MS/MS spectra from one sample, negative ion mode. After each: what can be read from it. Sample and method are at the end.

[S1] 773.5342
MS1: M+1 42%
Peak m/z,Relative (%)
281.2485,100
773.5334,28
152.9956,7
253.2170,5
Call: phosphatidylglycerol (or its isomer BMP); PG 18:1_18:1; C42H79O10P; [M-H]-. Chain lengths come from the fragments; sn-positions and double-bond positions are open. Observed at 11.5 min. Energy setting: 35.
Peak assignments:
  773.5334 precursor
  281.2485 C18H33O2-
  253.2170 C16H29O2-
  152.9956 C3H6O5P-

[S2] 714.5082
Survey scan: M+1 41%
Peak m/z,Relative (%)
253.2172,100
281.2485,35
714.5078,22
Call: [M-H]- of PE 16:1_18:1, C39H74NO8P (rule-based lipid annotation). Double-bond positions are not determined. Observed at 11.5 min. Energy setting: 35.
Peak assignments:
  714.5078 precursor
  281.2485 C18H33O2-
  253.2172 C16H29O2-

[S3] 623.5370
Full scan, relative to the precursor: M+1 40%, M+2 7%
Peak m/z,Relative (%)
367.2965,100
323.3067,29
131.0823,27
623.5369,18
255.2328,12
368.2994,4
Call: The ion is C37H71N2O5-. Class: Carboxylic acids and derivatives. Confidence 1.00. Observed at 11.5 min. Energy setting: 35.
Peak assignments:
  623.5369 precursor
  367.2965 C21H39N2O3-
  323.3067 C20H39N2O-
  255.2328 C16H31O2-
  131.0823 C5H11N2O2-

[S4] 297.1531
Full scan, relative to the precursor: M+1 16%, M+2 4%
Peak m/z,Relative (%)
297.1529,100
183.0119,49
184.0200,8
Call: Ion C16H25O3S-, likely [M-H]- of C16H26O3S; structure open. Class: Benzene and substituted derivatives. Confidence 1.00. Observed at 11.5 min. Energy setting: 35.
Peak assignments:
  297.1529 precursor
  184.0200 C8H8O3S-•
  183.0119 C8H7O3S-
Chance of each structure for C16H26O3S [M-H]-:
  4-decan-3-ylbenzenesulfonic acid, CCCCCCCC(CC)c1ccc(S(=O)(=O)O)cc1: 0.19
  4-decan-2-ylbenzenesulfonic acid, CCCCCCCCC(C)c1ccc(S(=O)(=O)O)cc1: 0.07
  4-decylbenzenesulfonic acid, CCCCCCCCCCc1ccc(S(=O)(=O)O)cc1: 0.05
  4-decan-5-ylbenzenesulfonic acid, CCCCCC(CCCC)c1ccc(S(=O)(=O)O)cc1: 0.04
  C10-LAS, CCCCCCC(CCC)c1ccc(S(=O)(=O)O)cc1: 0.04
  not listed: 0.61

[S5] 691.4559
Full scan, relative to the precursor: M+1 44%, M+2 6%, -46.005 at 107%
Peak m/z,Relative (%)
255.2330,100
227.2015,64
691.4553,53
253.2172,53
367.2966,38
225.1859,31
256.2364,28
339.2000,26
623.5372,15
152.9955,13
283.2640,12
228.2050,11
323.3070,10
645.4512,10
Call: Fragments are those of a phosphatidylglycerol (or its isomer BMP). Mass fits PG 30:1, C36H69O10P, as [M-H]-. Observed at 11.5 min. Energy setting: 35.
Peak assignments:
  691.4553 precursor
  645.4512 C35H66O8P- (loss of CH2O2)
  283.2640 C18H35O2-
  255.2330 C16H31O2-
  253.2172 C16H29O2-
  227.2015 C14H27O2-
  225.1859 C14H25O2-
  152.9955 C3H6O5P-

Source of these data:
Source: Vibrio cholerae
Instrument: Thermo Fusion Orbitrap
Strain: N16961 background
Method: rp neg
Material: bacterial cells
Genotype: wild type
Sample: sample source: Bacterial origin
Study: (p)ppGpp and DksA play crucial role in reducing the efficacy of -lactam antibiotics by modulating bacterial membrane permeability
